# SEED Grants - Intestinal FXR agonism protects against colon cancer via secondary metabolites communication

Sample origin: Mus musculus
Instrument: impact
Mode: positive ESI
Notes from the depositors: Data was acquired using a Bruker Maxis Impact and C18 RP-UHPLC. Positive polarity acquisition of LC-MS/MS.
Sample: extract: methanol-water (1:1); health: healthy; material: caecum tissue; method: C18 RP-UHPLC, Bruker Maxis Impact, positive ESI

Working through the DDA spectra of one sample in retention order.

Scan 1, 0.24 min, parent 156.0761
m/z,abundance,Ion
81.043,57,
82.055,81,
83.060,100,C4H7N2+ (*Cc1cnc[nH]1)
93.045,236,C5H5N2+
94.041,32,
95.060,31,C5H7N2+
110.071,1000,C5H8N3+ histidine immonium
110.097,30,
Annotation: [M+H]+ of histidine (C6H9N3O2); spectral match. NC(Cc1cnc[nH]1)C(=O)O

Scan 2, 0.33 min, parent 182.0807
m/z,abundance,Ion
79.054,24,
90.968,24,
91.054,1000,C7H7+
91.101,23,
92.058,137,
93.059,33,
95.049,302,C6H7O+
96.051,51,
103.058,45,
107.048,190,
108.051,24,
109.063,54,
118.041,35,
118.064,63,C8H8N+
119.049,667,C8H7O+
120.054,113,
122.073,23,
123.043,385,C7H7O2+
124.047,66,
135.064,26,
136.075,714,C8H10NO+
147.043,66,C9H7O2+
Annotation: Tentative: Tyrosine (C9H11NO3, [M+H]+), c1cc(O)ccc1CC(N)C(=O)O, or a close isomer. Could also be 3-Hydroxyphenylalanine (NC(Cc1cccc(O)c1)C(=O)O). (Carboxylic acids and derivatives)

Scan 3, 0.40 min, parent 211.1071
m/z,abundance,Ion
91.055,25,
93.044,232,C5H5N2+
95.061,124,C5H7N2+
97.079,27,
108.072,23,
111.040,27,
117.068,24,
121.039,1000,C6H5N2O+
121.071,25,
122.041,59,
125.072,253,
131.057,23,
132.096,27,
135.109,22,
139.049,888,C6H7N2O2+
140.053,109,
148.072,28,
151.082,24,
163.094,34,
189.030,27,
195.077,29,
211.105,100,precursor
Annotation: C10H15N2O3+; most likely C10H14N2O3 as [M+H]+. No structure assigned.
Chance of each structure for C10H14N2O3 [M+H]+: COCCCOC(=O)C=Cc1cnc[nH]1 (in silico), p=12%; CC(O)C(C)OC(=O)C=Cc1cnc[nH]1 (in silico), p=3%; none of these, p=85%

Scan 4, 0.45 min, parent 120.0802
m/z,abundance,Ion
77.039,81,C6H5+
91.054,438,C7H7+
92.057,80,
93.066,26,
102.045,114,C8H6+•
103.054,1000,C8H7+
104.056,124,
117.054,25,
118.065,157,
120.080,176,precursor
Annotation: Composition C8H10N+; not identified further.

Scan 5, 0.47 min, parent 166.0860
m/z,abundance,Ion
77.039,34,
91.054,116,C7H7+ benzyl/tropylium
93.070,65,C7H9+ (*Cc1ccccc1)
102.046,35,
103.054,950,C8H7+
104.057,101,
118.065,33,
119.072,38,
120.080,1000,C8H10N+ phenylalanine immonium
121.083,115,
Annotation: Neutral formula C9H11NO2 ([M+H]+); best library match Phenylalanine, SMILES NC(Cc1ccccc1)C(=O)O.

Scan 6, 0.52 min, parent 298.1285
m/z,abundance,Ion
87.031,82,
91.055,101,
103.054,163,C8H7+
105.071,114,
120.080,421,C8H10N+
129.069,50,C10H9+
130.066,204,
131.055,188,
132.081,321,C9H10N+
133.083,45,
144.079,226,
156.080,167,C11H10N+
162.091,150,C10H12NO+
170.097,67,
174.091,50,C11H12NO+
198.090,173,C13H12NO+
216.101,214,C13H14NO2+
234.112,1000,C13H16NO3+
235.114,118,
262.108,289,
263.111,46,
280.115,59,C14H18NO5+
Annotation: C14H20NO6+; most likely C14H19NO6 as [M+H]+. No structure assigned. Likely class: Carboxylic acids and derivatives.
Chance of each structure for C14H19NO6 [M+H]+: O=C(O)C(Cc1ccccc1)NCC1(O)OCC(O)C1O, p=28%; O=CC(NC(Cc1ccccc1)C(=O)O)C(O)C(O)CO (in silico), p=5%; O=C(O)C(Cc1ccccc1)N=CC(O)C(O)C(O)CO (in silico), p=3%; none of these, p=64%

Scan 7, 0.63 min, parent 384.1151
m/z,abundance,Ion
130.087,32,
136.062,130,C5H6N5+ protonated adenine
139.049,22,
162.077,266,C7H8N5+
163.082,32,
188.057,240,C8H6N5O+
192.050,226,
206.067,136,C8H8N5O2+
234.060,174,C8H12NO7+
252.071,1000,
253.073,67,
Annotation: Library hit: S-N6-succinyladenosine; C14H17N5O8; [M+H]+; O=C(O)CC(Nc1ncnc2c1ncn2C1OC(CO)C(O)C1O)C(=O)O.

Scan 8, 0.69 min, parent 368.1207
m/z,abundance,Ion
85.035,35,
121.109,33,
125.062,34,
136.060,265,C4H10NO4+
142.067,31,
162.077,670,C7H8N5+
163.048,45,
163.077,45,
179.076,39,
188.054,370,C7H10NO5+
192.050,223,
193.051,31,
206.070,110,C13H8N3+
234.062,209,C9H8N5O3+
234.107,33,
235.059,36,
237.092,37,
252.071,1000,C9H10N5O4+
253.075,69,
263.011,30,
280.184,38,
322.166,40,
Annotation: C14H18N5O7+; most likely C14H17N5O7 as [M+H]+. No structure assigned. Likely class: Purine nucleosides.
Chance of each structure for C14H17N5O7 [M+H]+: O=C(O)CC(Nc1ncnc2c1ncn2C1CC(O)C(CO)O1)C(=O)O (in silico), p=21%; none of these, p=79%

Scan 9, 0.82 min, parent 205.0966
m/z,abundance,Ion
91.054,89,C7H7+
103.054,21,
115.054,260,C9H7+
116.058,37,
117.057,189,C8H7N+•
118.065,1000,C8H8N+ (*c1c[nH]c2ccccc12)
119.068,107,
130.065,206,C9H8N+ indolylmethyl (quinolinium)
131.069,33,
132.080,269,C9H10N+ (*Cc1c[nH]c2ccccc12)
133.084,26,
142.065,253,C10H8N+
143.072,569,C10H9N+•
144.080,370,C10H10N+
145.083,40,
146.059,637,C9H8NO+
147.063,80,
159.091,124,C10H11N2+ tryptophan immonium
160.076,38,
170.059,171,C11H8NO+
171.064,27,
188.070,95,C11H10NO2+
Annotation: Level 2: Tryptophan | C11H12N2O2 | [M+H]+ | c1[nH]c2ccccc2c1CC(N)C(=O)O

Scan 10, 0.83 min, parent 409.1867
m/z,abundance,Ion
118.065,30,
144.080,65,C10H10N+
146.059,292,C9H8NO+
147.064,36,
159.091,53,C10H11N2+
170.060,27,
188.070,1000,C11H10NO2+
189.074,102,
205.097,89,C11H13N2O2+
Annotation: Composition C22H25N4O4+; not identified further. Likely class: Indoles and derivatives.
Chance of each structure for C11H12N2O2 [2M+H]+: Tryptophan, NC(Cc1c[nH]c2ccccc12)C(=O)O, p=30%; none of these, p=70%

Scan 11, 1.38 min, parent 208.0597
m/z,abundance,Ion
84.079,28,
89.024,26,
89.037,62,
106.064,36,
107.050,58,C7H7O+
116.050,273,C8H6N+
118.064,26,
125.038,24,
133.055,22,
134.059,331,C8H8NO+
135.996,26,
144.044,355,C9H6NO+
144.100,29,
145.045,45,
145.070,25,
148.037,70,
162.055,1000,C9H8NO2+
162.126,22,
163.058,104,
166.053,33,
Annotation: Composition C10H10NO4+; not identified further. This ion alone may not settle the call.

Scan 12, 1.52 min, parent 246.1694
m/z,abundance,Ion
84.079,56,
85.028,1000,C4H5O2+
86.099,74,
95.083,50,
130.068,133,
130.085,81,
138.046,68,
144.102,181,C7H14NO2+
145.103,104,
154.146,52,
154.983,50,
172.955,69,
186.967,67,
187.097,140,
201.095,66,
204.980,70,
211.039,46,
239.097,53,
246.173,121,
Annotation: Composition C12H24NO4+; not identified further.

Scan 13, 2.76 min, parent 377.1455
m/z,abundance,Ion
172.086,273,C10H10N3+
190.096,21,
198.065,42,C11H8N3O+
200.082,55,
216.076,126,
243.088,1000,C12H11N4O2+ (*n1c2nc(=O)nc(O)c-2nc2cc(C)c(C)cc21)
244.089,119,
359.138,41,
377.144,266,precursor
Annotation: Level 2: Riboflavin | C17H20N4O6 | [M+H]+ | Cc1cc2nc3c(O)nc(=O)nc-3n(CC(O)C(O)C(O)CO)c2cc1C

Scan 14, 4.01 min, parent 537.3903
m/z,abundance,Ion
84.081,174,C5H10N+
129.101,217,C6H13N2O+
130.085,301,C6H12NO2+
147.112,446,C6H15N2O2+
148.114,54,
159.123,43,
161.132,48,C12H17+
173.131,46,
199.144,45,C10H19N2O2+
211.146,46,
229.156,42,
337.251,179,
338.254,56,
355.262,63,
483.356,198,C30H47N2O3+
501.368,667,C30H49N2O4+
502.369,257,
503.372,55,
519.380,492,
520.379,146,
535.366,49,
537.389,1000,precursor
Annotation: C30H53N2O6+; most likely C30H52N2O6 as [M+H]+. No structure assigned. Likely class: Steroids and steroid derivatives.

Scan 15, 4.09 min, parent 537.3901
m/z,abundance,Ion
84.080,122,C5H10N+
129.100,109,
130.085,434,C6H12NO2+
147.111,501,C6H15N2O2+
148.115,60,
161.133,55,
173.130,44,
319.240,48,
337.252,112,
438.335,105,C29H44NO2+
439.344,52,
456.345,47,
483.357,303,C30H47N2O3+
484.359,46,
501.368,1000,C30H49N2O4+
502.372,405,
503.378,48,
517.366,124,
519.378,719,C30H51N2O5+
520.384,181,C30H52N2O5+•
535.371,125,
537.392,645,precursor
Annotation: C30H52N2O6, [M+H]+: Lys-bMCA or an isomer (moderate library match). CC(CCC(=O)NC(CCCCN)C(=O)O)C1CCC2C3C(O)C(O)C4CC(O)CCC4(C)C3CCC12C

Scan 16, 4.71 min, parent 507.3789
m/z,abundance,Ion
115.086,781,C5H11N2O+
116.070,191,C5H10NO2+
133.099,127,
135.117,96,C10H15+
159.114,105,
185.131,99,C14H17+
197.129,97,
225.163,131,C17H21+
321.257,284,
339.266,427,
340.271,185,
355.262,317,
356.264,208,
373.274,188,C24H37O3+
413.264,92,
453.344,316,C29H45N2O2+
454.350,207,C26H48NO5+
471.356,515,C29H47N2O3+
472.359,164,
489.369,1000,C29H49N2O4+
490.374,205,
507.378,670,precursor
Annotation: C29H51N2O5+; most likely C29H50N2O5 as [M+H]+. No structure assigned. Likely class: Steroids and steroid derivatives.
Chance of each structure for C29H50N2O5 [M+H]+: CC(CCC(=O)NC(CCCN)C(=O)O)C1CCC2C3C(O)CC4CCCCC4(C)C3CC(O)C12C (in silico), p=5%; Ornithine-DCA, CC(CCC(=O)NC(CCCN)C(=O)O)C1CCC2C3CCC4CC(O)CCC4(C)C3CC(O)C12C (in silico), p=5%; CC(CCC(=O)NCCCC(N)C(=O)O)C1CCC2C3CCC4CC(O)CCC4(C)C3CC(O)C12C (in silico), p=3%; none of these, p=87%

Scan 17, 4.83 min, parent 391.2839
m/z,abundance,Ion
107.085,153,C8H11+
119.086,153,C9H11+
121.101,169,C9H13+
131.085,209,C10H11+
133.101,312,C10H13+
135.116,333,C10H15+
145.101,296,C11H13+
147.117,503,C11H15+
149.133,174,C11H17+
159.116,599,C12H15+
161.131,479,C12H17+
173.132,322,C13H17+
175.112,154,
175.146,157,
185.132,251,C14H17+
195.137,175,C12H19O2+
199.145,257,
213.163,312,C16H21+
215.179,167,C16H23+
254.201,178,C19H26+•
337.252,160,C24H33O+
355.261,1000,C24H35O2+
Annotation: C24H39O4+; most likely C24H38O4 as [M+H]+. No structure assigned. Likely class: Steroids and steroid derivatives.
Chance of each structure: CC(CCC(=O)O)C1CCC2C3CC(=O)C4CC(O)CCC4(C)C3CCC12C as [M+H]+, p=16%; 3beta,7beta-Dihydroxychol-5-en-24-oic Acid, CC(CCC(=O)O)C1CCC2C3C(O)C=C4CC(O)CCC4(C)C3CCC12C as [M+H]+, p=6%; Muricholic acid, CC(CCC(=O)O)C1CCC2C3C(O)C(O)C4CC(O)CCC4(C)C3CCC12C as [M+H-H2O]+, p=4%; 12alpha-hydroxy-3-oxo-5beta-cholan-24-oate, CC(CCC(=O)O)C1CCC2C3CCC4CC(=O)CCC4(C)C3CC(O)C12C as [M+H]+, p=4%; none of these, p=70%

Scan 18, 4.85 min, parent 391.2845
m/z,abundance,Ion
121.101,149,C9H13+
133.099,142,
135.115,224,C10H15+
143.087,170,
145.100,280,C11H13+
147.115,361,
159.116,487,C12H15+
161.132,195,C12H17+
173.132,260,C13H17+
175.147,150,C13H19+
177.127,319,C12H17O+
185.135,131,
187.148,176,C14H19+
197.131,130,
199.149,303,
207.141,140,
213.162,234,C16H21+
215.179,132,C16H23+
245.152,132,C16H21O2+
337.250,375,C24H33O+
355.262,1000,C24H35O2+
356.266,219,
Annotation: C24H39O4+; most likely C24H38O4 as [M+H]+. No structure assigned. Likely class: Steroids and steroid derivatives.
Chance of each structure: CC(CCC(=O)O)C1CCC2C3CC(=O)C4CC(O)CCC4(C)C3CCC12C as [M+H]+, p=16%; 3beta,7beta-Dihydroxychol-5-en-24-oic Acid, CC(CCC(=O)O)C1CCC2C3C(O)C=C4CC(O)CCC4(C)C3CCC12C as [M+H]+, p=6%; Muricholic acid, CC(CCC(=O)O)C1CCC2C3C(O)C(O)C4CC(O)CCC4(C)C3CCC12C as [M+H-H2O]+, p=4%; 12alpha-hydroxy-3-oxo-5beta-cholan-24-oate, CC(CCC(=O)O)C1CCC2C3CCC4CC(=O)CCC4(C)C3CC(O)C12C as [M+H]+, p=4%; none of these, p=70%

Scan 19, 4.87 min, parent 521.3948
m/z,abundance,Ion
84.081,79,C5H10N+
130.085,110,C6H12NO2+
135.117,25,
147.112,153,C6H15N2O2+
175.148,25,
215.177,54,
229.156,91,
239.181,22,
321.257,71,
322.259,25,
323.230,27,
339.270,118,
422.341,147,C29H44NO+
423.341,44,
440.354,28,
485.372,1000,C30H49N2O3+
486.377,326,
487.382,41,
503.383,394,C30H51N2O4+
504.388,99,
505.394,23,
521.396,325,precursor
Annotation: [M+H]+ of C30H52N2O5: Lys-DCA, CC(CCC(=O)NC(CCCCN)C(=O)O)C1CCC2C3CCC4CC(O)CCC4(C)C3CC(O)C12C, or an isomer much like it.
Chance of each structure for C30H52N2O5 [M+H]+: Lys-DCA, CC(CCC(=O)NC(CCCCN)C(=O)O)C1CCC2C3CCC4CC(O)CCC4(C)C3CC(O)C12C, p=15%; CC(CCC(=O)NCCCCC(N)C(=O)O)C1CCC2C3CCC4CC(O)CCC4(C)C3CC(O)C12C, p=3%; none of these, p=82%

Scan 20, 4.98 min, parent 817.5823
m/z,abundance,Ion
159.116,68,C12H15+
161.132,29,
173.132,22,
199.148,23,
319.243,42,
337.252,156,C24H33O+
338.256,34,
343.264,23,
355.263,1000,C24H35O2+
356.266,266,
357.269,34,
373.273,671,C24H37O3+
374.276,179,
375.279,25,
391.283,182,C24H39O4+
392.286,57,
Annotation: Composition C48H81O10+; not identified further.
Chance of each structure for C24H40O5 [2M+H]+: cholic acid, CC(CCC(=O)O)C1CCC2C3C(O)CC4CC(O)CCC4(C)C3CC(O)C12C, p=30%; none of these, p=70%

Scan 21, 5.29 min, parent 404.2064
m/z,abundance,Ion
77.039,22,
85.028,58,C4H5O2+
91.054,71,C7H7+
93.070,147,C7H9+
94.073,22,
99.043,24,
103.059,30,
105.070,1000,C8H9+
106.073,155,
111.041,72,
112.048,33,
113.063,29,
119.045,32,
121.064,983,C8H9O+
122.067,78,
129.054,119,C6H9O3+
147.069,24,
161.131,25,
203.015,27,
317.234,25,
371.261,26,
Annotation: C22H30NO6+; most likely C22H26O6 as [M+NH4]+. No structure assigned.
Chance of each structure for C22H26O6 [M+NH4]+: Cc1ccc(C2OC3COC(c4ccc(C)cc4)OC3C(C(O)CO)O2)cc1, p=46%; Cc1ccc(C2OCC(C(O)C(O)C3COC(c4ccc(C)cc4)O3)O2)cc1, p=8%; Cc1ccccc1C1OC2COC(c3ccccc3C)OC2C(C(O)CO)O1, p=5%; Cc1ccc(C2OCC(C3OC(c4ccc(C)cc4)OC3C(O)CO)O2)cc1, p=5%; none of these, p=36%

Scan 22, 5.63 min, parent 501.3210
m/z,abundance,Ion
135.115,262,
145.098,475,
149.095,652,C10H13O+
161.133,348,C12H17+
173.131,413,C13H17+
175.147,1000,C13H19+
185.132,750,C14H17+
187.148,920,C14H19+
199.145,301,
201.163,503,C15H21+
203.144,302,
219.137,281,C14H19O2+
221.156,257,
231.137,294,C15H19O2+
233.152,775,C15H21O2+
245.155,342,
419.297,372,
437.303,413,C29H41O3+
455.315,621,C29H43O4+
456.316,246,
465.301,333,
483.311,615,C30H43O5+
Annotation: Composition C30H45O6+; not identified further.

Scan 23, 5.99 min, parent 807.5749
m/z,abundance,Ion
84.044,24,
173.129,27,
220.123,25,
249.113,29,
254.115,36,
350.098,28,
379.151,36,
380.155,27,
413.266,1000,
414.267,353,
415.280,447,C24H40NaO4+
416.285,64,
417.291,23,
422.191,23,
433.289,140,
434.293,46,
504.768,25,
550.604,25,
656.562,25,
661.307,25,
727.449,26,
751.362,24,
Annotation: Composition C48H80NaO8+; not identified further. Likely class: Steroids and steroid derivatives.
Chance of each structure for C24H40O4 [2M+Na]+: ChenoDeoxyCholic acid, CC(CCC(=O)O)C1CCC2C3C(O)CC4CC(O)CCC4(C)C3CCC12C, p=12%; Hyodeoxycholic acid, CC(CCC(=O)O)C1CCC2C3CC(O)C4CC(O)CCC4(C)C3CCC12C, p=9%; CC(CCC(=O)O)C1CCC2C3CCC4CC(O)CCC4(C)C3C(O)CC12C, p=7%; Isodeoxycholic acid, CC(CCC(=O)O)C1CCC2C3C(O)CC4CCCCC4(C)C3CC(O)C12C, p=3%; none of these, p=69%

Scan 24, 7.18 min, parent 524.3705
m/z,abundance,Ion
104.107,109,C5H14NO+
124.999,46,C2H6O4P+
184.072,1000,C5H15NO4P+
185.075,60,
258.112,27,
341.303,77,C21H41O3+
506.355,52,
524.371,143,precursor
Annotation: LPC 18:0, C26H54NO7P, [M+H]+; lysophosphatidylcholine by its class-specific fragments.

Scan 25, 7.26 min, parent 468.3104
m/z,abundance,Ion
95.087,61,
105.068,114,
119.049,130,C8H7O+
119.083,96,
123.044,249,C7H7O2+
129.071,90,
133.104,59,
136.075,1000,C8H10NO+
137.077,83,
143.084,67,
147.042,76,
147.116,66,C11H15+
161.133,103,
165.054,560,C9H9O3+
166.057,86,
171.117,62,C13H15+
182.080,316,C9H12NO3+
183.079,54,C13H11O+
203.179,110,C15H23+
245.228,56,
294.313,177,
295.315,50,
Annotation: C29H41NO4, seen as [M+H]+: FA 20:4 amide of tyrosine.
